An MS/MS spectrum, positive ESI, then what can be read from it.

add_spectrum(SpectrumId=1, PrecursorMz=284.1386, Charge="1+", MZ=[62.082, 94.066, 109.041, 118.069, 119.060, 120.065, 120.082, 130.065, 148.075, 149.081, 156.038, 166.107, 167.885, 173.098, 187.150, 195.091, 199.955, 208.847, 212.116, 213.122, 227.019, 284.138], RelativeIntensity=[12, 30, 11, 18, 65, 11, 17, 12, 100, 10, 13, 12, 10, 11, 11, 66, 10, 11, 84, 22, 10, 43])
Likely formula C16H17N3O2 ([M+H]+, ion C16H18N3O2+). Confidence 0.92. Elutes at 137 s.
Peaks: 284.138 C16H18N3O2+ (precursor); 212.116 C13H14N3+ (loss of C3H4O2); 195.091 C13H11N2+ (loss of C3H7NO2); 148.075 C9H10NO+; 130.065 C9H8N+; 119.060 C7H7N2+

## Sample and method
Sample origin: Homo sapiens
Mass spectrometer: maXis
Material: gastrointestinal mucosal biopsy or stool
Method: organic extract, maXis
Dataset: Human dataset
